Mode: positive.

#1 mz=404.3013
81.0701:5 "C6H9+"
102.0550:30 "C4H8NO2+"
104.0707:6 "C4H10NO2+"
109.1011:4 "C8H13+"
120.0657:100 "C4H10NO3+"
350.2688:7 "C21H36NO3+ (3 H2O lost)"
368.2807:19 "C21H38NO4+ (2 H2O lost)"
-> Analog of 3-hydroxyhexadecanoyl homoserine (CCCCCCCCCCCCCC(O)CC(=O)NC(CCO)C(=O)O); mass difference +30.0106, +CH2O. So [M+H]+ of C21H41NO6. The scaffold is a hypothesis. RT 214 s.

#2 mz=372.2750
81.0702:5 "C6H9+"
95.0857:10 "C7H11+"
102.0551:34 "C4H8NO2+"
120.0657:100 "C4H10NO3+"
161.1325:4
336.2539:5 "C20H34NO3+ (2 H2O lost)"
354.2645:22 "C20H36NO4+ (H2O lost)"
-> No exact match. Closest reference: FA 17:1 amide of threonine ([M+H]+ 370.2952), shifted by +1.9793 (+O -CH2). Formula C20H37NO5, [M+H]+. The scaffold is a hypothesis. RT 262 s.

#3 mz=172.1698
85.1018:1 "C6H13+ (C4H9NO lost)"
88.0759:21 "C4H10NO+ (C6H12 lost)"
89.9400:1
100.0748:1
102.0916:12 "C5H12NO+ (C5H10 lost)"
107.9503:2
116.1069:2 "C6H14NO+ (C4H8 lost)"
125.9611:2
130.0612:3
130.9665:5
148.9771:10
172.1698:100 "C10H22NO+ precursor"
-> Likely formula C10H21NO ([M+H]+, ion C10H22NO+). RT 267 s.
Chance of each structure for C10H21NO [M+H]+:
Decanamide, CCCCCCCCCC(N)=O, p=0.12
N,N-Dimethyloctanamide, CCCCCCCC(=O)N(C)C, p=0.07
something else, p=0.81

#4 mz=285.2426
80.9483:5
81.0701:29 "C6H9+"
83.0858:24 "C6H11+"
85.1014:11 "C6H13+"
95.0856:35 "C7H11+"
97.1014:25 "C7H13+"
109.1012:19 "C8H13+"
111.1170:13 "C8H15+"
120.0815:4
123.1166:10 "C9H15+"
133.1013:6 "C10H13+"
166.2094:5
203.0630:5
225.2207:5 "C15H29O+ (C2H4O2 lost)"
229.2176:5 "C14H29O2+ (C3H4O lost)"
285.2426:100 "C17H33O3+ precursor"
-> Precursor ion composition C17H33O3+; no structure assigned. RT 275 s.

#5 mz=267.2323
79.0543:9 "C6H7+"
81.0703:42 "C6H9+"
83.0858:100 "C6H11+"
85.1015:8 "C6H13+"
93.0701:19 "C7H9+"
95.0856:55 "C7H11+"
97.1013:73 "C7H13+"
105.0701:11 "C8H9+"
107.0858:14 "C8H11+"
109.1013:37 "C8H13+"
111.0809:14 "C7H11O+"
111.1171:45 "C8H15+"
119.0857:18 "C9H11+"
121.1015:25 "C9H13+"
123.1170:18 "C9H15+"
125.1327:15 "C9H17+"
133.1014:29 "C10H13+"
135.1168:26 "C10H15+"
137.0965:14 "C9H13O+"
137.1330:9 "C10H17+"
139.1122:11 "C9H15O+"
147.1172:18
149.1327:19 "C11H17+"
151.1119:10 "C10H15O+"
153.1271:9 "C10H17O+"
161.1331:25
165.1275:12 "C11H17O+"
165.1643:10 "C12H21+"
167.1421:7
175.1484:23
179.1439:17
193.1585:8
227.8271:7
231.2111:24 "C17H27+ (2 H2O lost)"
249.2210:28 "C17H29O+ (H2O lost)"
267.2326:44 "C17H31O2+ precursor"
-> Level 3: related to the [M+H]+ ion of Lactobacillic acid, CCCCCCC1CC1CCCCCCCCCC(=O)O, with -C2H6 (-30.0470 Da). So [M+H]+ of C17H30O2. The formula is firmer than the structure. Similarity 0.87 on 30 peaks. RT 276 s.

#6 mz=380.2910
110.0714:100 "C5H8N3+"
156.0770:74 "C6H10N3O2+"
321.1516:9
334.2852:5 "C20H36N3O+ (CH2O2 lost)"
380.2915:38 "C21H38N3O3+ precursor"
-> Likely formula C21H37N3O3 ([M+H]+, ion C21H38N3O3+). Class: Carboxylic acids and derivatives. RT 306 s.
Chance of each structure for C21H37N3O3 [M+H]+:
3-(1H-imidazol-5-yl)-2-(pentadecanoylamino)propanoic acid, CCCCCCCCCCCCCCC(=O)NC(Cc1cnc[nH]1)C(=O)O (in silico), p=0.09
His-C15:0, CCCCCCCCCCCCCCC(=O)NC(Cc1ncc[nH]1)C(=O)O, p=0.05
something else, p=0.86

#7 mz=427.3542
112.0758:17 "C6H10NO+"
115.0868:100 "C5H11N2O+"
116.0709:13 "C5H10NO2+"
139.0867:10 "C7H11N2O+"
157.0974:77 "C7H13N2O2+"
158.0813:14 "C7H12NO3+"
175.1079:39 "C7H15N2O3+"
322.3093:13
385.3431:11 "C22H45N2O3+ (C2H2O lost)"
427.3553:24 "C24H47N2O4+ precursor"
-> Likely formula C24H46N2O4 ([M+H]+, ion C24H47N2O4+). Class: Carboxylic acids and derivatives. RT 328 s.
Chance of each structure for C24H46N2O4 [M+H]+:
CCCCCCCCCCCCCCCCC(=O)NCCCC(NC(C)=O)C(=O)O (in silico), p=0.13
something else, p=0.87

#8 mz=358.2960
86.0966:9 "C5H12N+"
88.0395:11 "C3H6NO2+"
95.0858:5 "C7H11+"
106.0500:100 "C3H8NO3+"
-> Composition C20H40NO4+; not identified further. Class: Carboxylic acids and derivatives. RT 330 s.

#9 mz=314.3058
81.0704:14 "C6H9+"
83.0860:15 "C6H11+"
85.1015:14 "C6H13+"
95.0857:24 "C7H11+"
97.1014:7 "C7H13+"
109.1015:8 "C8H13+"
121.9770:6
137.1320:6
280.3155:7
296.2951:17 "C19H38NO+ (H2O lost)"
297.2797:62 "C19H37O2+ (NH3 lost)"
314.3064:100 "C19H40NO2+ precursor"
-> [M+H]+ of Heptadecanoyl Ethanolamide (C19H39NO2); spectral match. CCCCCCCCCCCCCCCCC(=O)NCCO Chain, branch and double-bond positions are not determined. Class: Organic nitrogen compounds > Organonitrogen compounds. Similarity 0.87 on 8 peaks. RT 338 s.

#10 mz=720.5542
81.0702:16 "C6H9+"
83.0858:8 "C6H11+"
85.1014:8 "C6H13+"
95.0857:23 "C7H11+"
97.1012:12 "C7H13+"
109.1015:14 "C8H13+"
111.1170:6 "C8H15+"
123.1170:7 "C9H15+"
565.5198:100 "C36H69O4+"
579.5347:14 "C37H71O4+"
-> Composition C39H79NO8P+; not identified further. Class: Glycerophospholipids. RT 339 s.

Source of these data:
Species: Bacillus subtilis
MS platform: Q Exactive
Study: Bacillus-Fungus interaction IV
Repository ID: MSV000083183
